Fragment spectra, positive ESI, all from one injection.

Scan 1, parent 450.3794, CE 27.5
# INTENSE (over 30%)
85.1019 [C6H13+] / 71.0864 [C5H11+] / 59.0500 [C3H7O+] / 57.0708 [C4H9+]
# MODERATE (10 to 30%)
271.2635 [C17H35O2+] / 117.0912 [C6H13O2+] / 99.1176 [C7H15+] / 87.0447 [C4H7O2+]
# FAINT (up to 10%)
213.2210 [C14H29O+] / 155.1797 [C11H23+] / 113.1328 [C8H17+]
Assignment: C24H52NO6+; most likely C24H48O6 as [M+NH4]+. No structure assigned. Class: Organooxygen compounds.

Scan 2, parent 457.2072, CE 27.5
# INTENSE (over 30%)
191.1431 [C13H19O+] / 137.0962 [C9H13O+] / 133.1013 [C10H13+]
# MODERATE (10 to 30%)
107.0859 [C8H11+]
# FAINT (up to 10%)
209.1533 [C13H21O2+] / 173.1329 [C13H17+] / 149.1326 [C11H17+] / 135.0806 [C9H11O+] / 121.1012 [C9H13+] / 109.1017 [C8H13+] / 109.0652 [C7H9O+] / 105.0702 [C8H9+] / 91.0548 [C7H7+] / 85.0291 [C4H5O2+] / 81.0706 [C6H9+] / 79.0548 [C6H7+] / 69.0343 [C4H5O+]
Assignment: The ion is C22H33O10+. Class: Fatty Acyls.

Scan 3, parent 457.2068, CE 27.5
# INTENSE (over 30%)
209.1537 [C13H21O2+] / 165.1276 [C11H17O+]
# MODERATE (10 to 30%)
191.1431 [C13H19O+] / 151.1119 [C10H15O+] / 137.0963 [C9H13O+] / 133.1014 [C10H13+] / 127.0391 [C6H7O3+] / 121.1015 [C9H13+] / 85.0291 [C4H5O2+] / 81.0342 [C5H5O+] / 69.0343 [C4H5O+]
# FAINT (up to 10%)
173.1328 [C13H17+] / 159.0288 [C6H7O5+] / 149.1327 [C11H17+] / 149.0963 [C10H13O+] / 135.0805 [C9H11O+] / 109.0652 [C7H9O+] / 109.0289 [C6H5O2+] / 107.0858 [C8H11+] / 97.0290 [C5H5O2+] / 87.0083 [C3H3O3+] / 81.0706 [C6H9+] / 59.0500 [C3H7O+]
Assignment: The ion is C22H33O10+. Class: Fatty Acyls.

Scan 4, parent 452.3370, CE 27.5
# INTENSE (over 30%)
245.1900 [C17H25O+] / 173.1326 [C13H17+] / 155.1068 [C9H15O2+]
# MODERATE (10 to 30%)
227.1796 [C17H23+] / 187.1485 [C14H19+] / 185.1328 [C14H17+] / 171.1174 [C13H15+] / 159.1162 [C12H15+] / 158.1096 [C12H14+•] / 157.1011 [C12H13+] / 145.1012 [C11H13+] / 143.0859 [C11H11+] / 133.1014 [C10H13+] / 131.0856 [C10H11+] / 123.0806 [C8H11O+] / 121.1014 [C9H13+] / 119.0859 [C9H11+] / 111.0809 [C7H11O+] / 109.1014 [C8H13+] / 107.0859 [C8H11+] / 105.0703 [C8H9+] / 99.0445 [C5H7O2+] / 97.0653 [C6H9O+] / 95.0862 [C7H11+] / 93.0704 [C7H9+] / 81.0705 [C6H9+] / 67.0550 [C5H7+]
# FAINT (up to 10%)
263.1999 / 161.1327 [C12H17+] / 147.1167 [C11H15+] / 99.0811 [C6H11O+] / 91.0548 [C7H7+] / 83.0862 [C6H11+] / 79.0548 [C6H7+] / 69.0705 [C5H9+] / 55.0550 [C4H7+]
Assignment: C26H46NO5+; most likely C26H42O5 as [M+NH4]+. No structure assigned.

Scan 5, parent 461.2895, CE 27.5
# INTENSE (over 30%)
461.2896 [C27H41O6+ (precursor)] / 105.0704 [C8H9+] / 95.0496 [C6H7O+] / 93.0705 [C7H9+] / 91.0548 [C7H7+] / 81.0705 [C6H9+] / 81.0342 [C5H5O+] / 79.0549 [C6H7+] / 67.0551 [C5H7+]
# MODERATE (10 to 30%)
443.2799 [C27H39O5+] / 369.2428 [C24H33O3+] / 351.2340 / 193.1223 [C12H17O2+] / 157.1011 [C12H13+] / 149.1326 [C11H17+] / 133.1012 [C10H13+] / 131.0856 [C10H11+] / 129.0699 [C10H9+] / 121.1015 [C9H13+] / 121.0651 [C8H9O+] / 119.0859 [C9H11+] / 117.0702 [C9H9+] / 107.0858 [C8H11+] / 107.0496 [C7H7O+] / 97.1018 [C7H13+] / 95.0861 [C7H11+] / 83.0862 [C6H11+] / 69.0706 [C5H9+] / 55.0551 [C4H7+]
# FAINT (up to 10%)
387.2520 / 175.1115 [C12H15O+] / 159.1170 [C12H15+] / 149.0963 [C10H13O+] / 147.1166 [C11H15+] / 111.0808 [C7H11O+] / 53.0393 [C4H5+]
Assignment: The ion is C27H41O6+.

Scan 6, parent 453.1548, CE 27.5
# INTENSE (over 30%)
303.0864 [C16H15O6+] / 151.0390 [C8H7O3+] / 123.0443 [C7H7O2+]
# MODERATE (10 to 30%)
193.0497 [C10H9O4+] / 165.0547 [C9H9O3+] / 163.0391 [C9H7O3+] / 147.0442 [C9H7O2+] / 139.0390 [C7H7O3+] / 135.0445 [C8H7O2+] / 100.1126
# FAINT (up to 10%)
285.0748 / 210.1494 / 207.0647 [C11H11O4+] / 191.0338 [C10H7O4+] / 184.0735 / 182.1540 / 177.0547 [C10H9O3+] / 161.0603 [C10H9O2+] / 153.0543 [C8H9O3+] / 137.0597 [C8H9O2+] / 137.0235 [C7H5O3+] / 131.0492 [C9H7O+] / 119.0492 [C8H7O+] / 111.0444 [C6H7O2+] / 109.0288 [C6H5O2+] / 107.0497 [C7H7O+] / 95.0860 [C7H11+] / 95.0497 [C6H7O+] / 93.0704 [C7H9+] / 91.0549 [C7H7+] / 86.0972 / 81.0706 [C6H9+] / 81.0341 [C5H5O+] / 70.0658 / 67.0551 [C5H7+] / 55.0551 [C4H7+]
Assignment: C25H25O8+; most likely C25H24O8 as [M+H]+. No structure assigned.

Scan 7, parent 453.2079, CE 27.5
# INTENSE (over 30%)
304.1390 [C13H22NO7+] / 184.0969 [C9H14NO3+] / 144.0808 [C10H10N+] / 142.0864 [C7H12NO2+] / 139.0391 [C7H7O3+] / 123.0443 [C7H7O2+] / 85.0291 [C4H5O2+] / 73.0292 [C3H5O2+]
# MODERATE (10 to 30%)
208.0969 [C11H14NO3+] / 163.0392 [C9H7O3+] / 127.0391 [C6H7O3+] / 114.0917 [C6H12NO+] / 97.0289 [C5H5O2+] / 71.0865 [C5H11+] / 69.0706 [C5H9+] / 69.0344 [C4H5O+]
# FAINT (up to 10%)
429.0707 / 286.1282 [C13H20NO6+] / 273.0755 / 255.0174 / 250.1075 / 237.0066 / 227.1752 [C12H23N2O2+] / 165.0544 [C9H9O3+] / 147.0439 [C9H7O2+] / 145.0495 [C6H9O4+] / 135.0445 [C8H7O2+] / 115.0393 [C5H7O3+] / 109.0290 [C6H5O2+] / 100.1125 [C6H14N+] / 97.0651 [C6H9O+] / 81.0341 [C5H5O+] / 70.0659 [C4H8N+] / 61.0293 [C2H5O2+] / 60.0451 [C2H6NO+] / 57.0342 [C3H5O+]
Assignment: C18H33N2O11+; most likely C18H29NO11 as [M+NH4]+. No structure assigned.

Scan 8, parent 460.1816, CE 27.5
# INTENSE (over 30%)
195.1017 [C11H15O3+] / 154.0625 [C8H10O3+•] / 127.0393 [C6H7O3+] / 87.0084 [C3H3O3+] / 85.0291 [C4H5O2+] / 81.0342 [C5H5O+]
# MODERATE (10 to 30%)
231.0502 [C9H11O7+] / 163.0757 [C10H11O2+] / 159.0290 [C6H7O5+] / 145.0497 [C6H9O4+] / 109.0289 [C6H5O2+] / 108.0449 / 105.0188 [C3H5O4+] / 99.0446 [C5H7O2+] / 97.0290 [C5H5O2+] / 70.0659 / 69.0343 [C4H5O+]
# FAINT (up to 10%)
248.0771 [C9H14NO7+] / 135.0802 [C9H11O+] / 129.1026 / 126.0552 / 107.0496 [C7H7O+] / 105.0703 [C8H9+] / 103.0547 [C8H7+] / 91.0550 [C7H7+] / 73.0292 [C3H5O2+] / 61.0293 [C2H5O2+] / 57.0344 [C3H5O+] / 55.0188 [C3H3O+] / 53.0396 [C4H5+]
Assignment: C20H30NO11+; most likely C20H26O11 as [M+NH4]+. No structure assigned.
Structure candidates for C20H26O11 [M+NH4]+, most likely first: C=CCc1cc(OC)c(OC2OC(COC(=O)CC(=O)O)C(O)C(O)C2O)c(OC)c1 (in silico), p=0.11 | something else, p=0.89

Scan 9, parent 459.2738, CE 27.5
# INTENSE (over 30%)
459.2743 [C27H39O6+ (precursor)] / 441.2639 [C27H37O5+] / 367.2267 [C24H31O3+] / 227.1272 [C12H19O4+] / 215.1432 [C15H19O+] / 189.1123 [C9H17O4+] / 131.0857 [C10H11+] / 125.0963 [C8H13O+] / 117.0702 [C9H9+] / 105.0704 [C8H9+] / 97.1017 [C7H13+] / 91.0548 [C7H7+] / 81.0706 [C6H9+] / 79.0549 [C6H7+] / 67.0551 [C5H7+] / 55.0551 [C4H7+]
# MODERATE (10 to 30%)
385.2375 [C24H33O4+] / 349.2170 [C24H29O2+] / 197.1328 [C15H17+] / 187.1482 [C14H19+] / 169.1014 [C13H13+] / 155.0856 [C12H11+] / 145.1013 [C11H13+] / 145.0648 [C10H9O+] / 143.0854 [C11H11+] / 141.0699 [C11H9+] / 129.0701 [C10H9+] / 119.0857 [C9H11+] / 115.0546 [C9H7+] / 109.1016 [C8H13+] / 107.0859 [C8H11+] / 103.0548 [C8H7+] / 95.0861 [C7H11+] / 93.0704 [C7H9+] / 83.0862 [C6H11+] / 69.0707 [C5H9+]
Assignment: The ion is C27H39O6+.

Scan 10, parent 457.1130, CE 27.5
# INTENSE (over 30%)
457.1130 [C23H21O10+ (precursor)] / 379.0811 [C21H15O7+] / 337.0704 [C19H13O6+] / 325.0705 [C18H13O6+]
# MODERATE (10 to 30%)
439.1023 [C23H19O9+] / 421.0917 [C23H17O8+] / 409.0918 [C22H17O8+] / 403.0812 [C23H15O7+] / 391.0809 [C22H15O7+] / 365.1023 [C21H17O6+] / 351.0863 [C20H15O6+] / 322.0832 [C19H14O5+•] / 308.0677 [C18H12O5+•] / 307.0600 [C18H11O5+] / 295.0603 [C17H11O5+] / 121.0287 [C7H5O2+]
# FAINT (up to 10%)
375.0861 [C22H15O6+] / 323.0915 [C19H15O5+] / 321.0755 [C19H13O5+] / 309.0757 [C18H13O5+] / 297.0754 [C17H13O5+] / 296.0677 / 294.0525 / 293.0802 / 279.0652 [C17H11O4+] / 268.0730 / 207.0287 [C10H7O5+] / 189.0182 / 124.0758 / 119.0494 [C8H7O+]
Assignment: The ion is C23H21O10+.

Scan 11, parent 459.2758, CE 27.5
# INTENSE (over 30%)
459.2736 [C27H39O6+ (precursor)] / 441.2638 [C27H37O5+] / 385.2371 [C24H33O4+] / 367.2267 [C24H31O3+] / 227.1283 [C12H19O4+] / 215.1432 [C15H19O+] / 189.1123 [C9H17O4+] / 131.0857 [C10H11+] / 125.0963 [C8H13O+] / 117.0703 [C9H9+] / 107.0859 [C8H11+] / 105.0703 [C8H9+] / 97.1017 [C7H13+] / 95.0861 [C7H11+] / 91.0548 [C7H7+] / 83.0863 [C6H11+] / 81.0707 [C6H9+] / 79.0549 [C6H7+] / 67.0551 [C5H7+] / 55.0551 [C4H7+]
# MODERATE (10 to 30%)
197.1326 [C15H17+] / 187.1480 [C14H19+] / 155.0856 [C12H11+] / 145.1011 [C11H13+] / 145.0650 [C10H9O+] / 143.0858 [C11H11+] / 141.0701 [C11H9+] / 135.0805 [C9H11O+] / 129.0701 [C10H9+] / 119.0857 [C9H11+] / 109.1014 [C8H13+] / 103.0548 [C8H7+] / 95.0495 [C6H7O+] / 93.0705 [C7H9+] / 81.0344 [C5H5O+] / 69.0707 [C5H9+]
Assignment: The ion is C27H39O6+.

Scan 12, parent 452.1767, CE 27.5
# INTENSE (over 30%)
141.0546 [C7H9O3+] / 133.0497 [C5H9O4+] / 109.0288 [C6H5O2+] / 97.0289 [C5H5O2+] / 85.0291 [C4H5O2+] / 73.0292 [C3H5O2+]
# MODERATE (10 to 30%)
237.0761 [C12H13O5+] / 201.0220 / 177.0551 [C10H9O3+] / 145.0496 [C6H9O4+] / 136.0759 / 127.0391 [C6H7O3+] / 115.0394 [C5H7O3+] / 81.0340 [C5H5O+] / 69.0343 [C4H5O+] / 61.0293 [C2H5O2+] / 57.0344 [C3H5O+]
# FAINT (up to 10%)
305.0850 / 290.0686 / 267.0865 / 259.0810 [C11H15O7+] / 219.0652 [C12H11O4+] / 207.0652 [C11H11O4+] / 165.0548 [C9H9O3+] / 163.0598 [C6H11O5+] / 153.0548 [C8H9O3+] / 150.0764 [C5H12NO4+] / 147.0440 [C9H7O2+] / 138.0549 / 137.0793 / 133.0284 [C8H5O2+] / 129.0547 [C6H9O3+] / 123.0444 [C7H7O2+] / 119.0492 [C8H7O+] / 87.0446 [C4H7O2+] / 55.0187 [C3H3O+]
Assignment: The ion is C18H30NO12+. Class: Organooxygen compounds.

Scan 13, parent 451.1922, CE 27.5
# INTENSE (over 30%)
302.1230 [C13H20NO7+] / 206.0812 [C11H12NO3+] / 182.0812 [C9H12NO3+] / 145.0495 [C6H9O4+] / 140.0707 [C7H10NO2+] / 97.0289 [C5H5O2+] / 85.0291 [C4H5O2+] / 73.0292 [C3H5O2+]
# MODERATE (10 to 30%)
248.0915 [C13H14NO4+] / 178.0864 [C10H12NO2+] / 164.0705 [C9H10NO2+] / 163.0601 [C6H11O5+] / 152.0706 [C8H10NO2+] / 136.0756 [C8H10NO+] / 127.0390 [C6H7O3+] / 69.0343 [C4H5O+] / 61.0292 [C2H5O2+]
# FAINT (up to 10%)
284.1131 [C13H18NO6+] / 266.1024 / 236.0917 [C12H14NO4+] / 218.0814 [C12H12NO3+] / 126.0916 [C7H12NO+] / 126.0547 [C6H8NO2+] / 122.0600 [C7H8NO+] / 115.0393 [C5H7O3+] / 109.0285 [C6H5O2+] / 108.0811 [C7H10N+] / 103.0393 [C4H7O3+] / 81.0340 [C5H5O+] / 57.0342 [C3H5O+]
Assignment: C18H31N2O11+; most likely C18H27NO11 as [M+NH4]+. No structure assigned.

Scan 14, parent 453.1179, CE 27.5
# INTENSE (over 30%)
343.0811 [C18H15O7+] / 191.0339 [C10H7O4+] / 163.0390 [C9H7O3+] / 123.0443 [C7H7O2+]
# MODERATE (10 to 30%)
313.0704 [C17H13O6+] / 301.0707 [C16H13O6+] / 165.0547 [C9H9O3+] / 147.0441 [C9H7O2+] / 137.0234 [C7H5O3+] / 135.0442 [C8H7O2+]
# FAINT (up to 10%)
411.1077 [C22H19O8+] / 317.0656 [C16H13O7+] / 271.0599 [C15H11O5+] / 259.0599 [C14H11O5+] / 221.0444 [C11H9O5+] / 207.0652 [C11H11O4+] / 203.0339 [C11H7O4+] / 165.0185 [C8H5O4+] / 161.0598 [C10H9O2+] / 119.0494 [C8H7O+] / 107.0497 [C7H7O+]
Assignment: The ion is C24H21O9+. Class: Flavonoids.

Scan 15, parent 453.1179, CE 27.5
# INTENSE (over 30%)
343.0811 [C18H15O7+] / 191.0339 [C10H7O4+] / 163.0390 [C9H7O3+] / 123.0443 [C7H7O2+]
# MODERATE (10 to 30%)
313.0704 [C17H13O6+] / 301.0707 [C16H13O6+] / 165.0547 [C9H9O3+] / 147.0441 [C9H7O2+] / 137.0234 [C7H5O3+] / 135.0442 [C8H7O2+]
# FAINT (up to 10%)
411.1077 [C22H19O8+] / 317.0656 [C16H13O7+] / 271.0599 [C15H11O5+] / 259.0599 [C14H11O5+] / 221.0444 [C11H9O5+] / 207.0652 [C11H11O4+] / 203.0339 [C11H7O4+] / 165.0185 [C8H5O4+] / 161.0598 [C10H9O2+] / 119.0494 [C8H7O+] / 107.0497 [C7H7O+]
Assignment: The ion is C24H21O9+. Class: Flavonoids.

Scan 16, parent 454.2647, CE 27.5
# INTENSE (over 30%)
145.0495 [C6H9O4+] / 133.0498 [C5H9O4+] / 97.0289 [C5H5O2+] / 85.0291 [C4H5O2+] / 73.0292 [C3H5O2+] / 69.0343 [C4H5O+]
# MODERATE (10 to 30%)
210.1491 [C12H20NO2+] / 182.1542 [C11H20NO+] / 163.0603 [C6H11O5+] / 127.0391 [C6H7O3+] / 115.0394 [C5H7O3+] / 100.1125 / 86.0969 / 83.0862 [C6H11+] / 69.0708 [C5H9+] / 61.0293 [C2H5O2+] / 57.0344 [C3H5O+] / 55.0551 [C4H7+]
# FAINT (up to 10%)
259.0815 / 241.0710 [C11H13O6+] / 223.0603 [C11H11O5+] / 109.0289 [C6H5O2+] / 99.0447 [C5H7O2+] / 95.0860 [C7H11+] / 93.0704 [C7H9+] / 91.0548 [C7H7+] / 91.0396 [C3H7O3+] / 87.0445 [C4H7O2+] / 84.0814 / 81.0706 [C6H9+] / 81.0341 [C5H5O+] / 71.0499 [C4H7O+] / 70.0658 / 69.9208 / 67.0549 [C5H7+] / 55.0186 [C3H3O+]
Assignment: C20H40NO10+; most likely C20H36O10 as [M+NH4]+. No structure assigned. Class: Fatty Acyls.

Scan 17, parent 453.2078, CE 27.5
# INTENSE (over 30%)
304.1391 [C13H22NO7+] / 184.0969 [C9H14NO3+] / 144.0809 [C10H10N+] / 142.0863 [C7H12NO2+] / 85.0291 [C4H5O2+] / 73.0292 [C3H5O2+]
# MODERATE (10 to 30%)
208.0969 [C11H14NO3+] / 163.0391 [C9H7O3+] / 127.0391 [C6H7O3+] / 123.0442 [C7H7O2+] / 114.0918 [C6H12NO+] / 97.0290 [C5H5O2+] / 71.0863 [C5H11+] / 69.0707 [C5H9+]
# FAINT (up to 10%)
286.1278 / 250.1074 / 145.0498 [C6H9O4+] / 139.0389 [C7H7O3+] / 135.0442 [C8H7O2+] / 109.0288 [C6H5O2+] / 81.0341 [C5H5O+] / 69.0343 [C4H5O+] / 61.0292 [C2H5O2+] / 57.0344 [C3H5O+]
Assignment: C18H33N2O11+; most likely C18H29NO11 as [M+NH4]+. No structure assigned.

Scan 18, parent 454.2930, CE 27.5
# INTENSE (over 30%)
313.2737 [C19H37O3+]
# MODERATE (10 to 30%)
282.2791 [C18H36NO+] / 71.0864 [C5H11+] / 62.0609 [C2H8NO+] / 57.0708 [C4H9+]
# FAINT (up to 10%)
393.2397 [C19H38O6P+] / 155.0105 [C3H8O5P+] / 109.1015 [C8H13+] / 98.9845 [H4O4P+] / 95.0861 [C7H11+] / 85.1019 [C6H13+] / 81.0706 [C6H9+] / 69.0706 [C5H9+] / 67.0550 [C5H7+] / 57.0343 [C3H5O+]
Assignment: lysophosphatidylethanolamine; LPE 16:0; C21H44NO7P; [M+H]+.

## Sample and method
Organism listed for the study: Tamarindus indica
MS platform: Q Exactive
Data set: Reference metabolome of Tamarindus indica, several tissues, redundant spectra removed
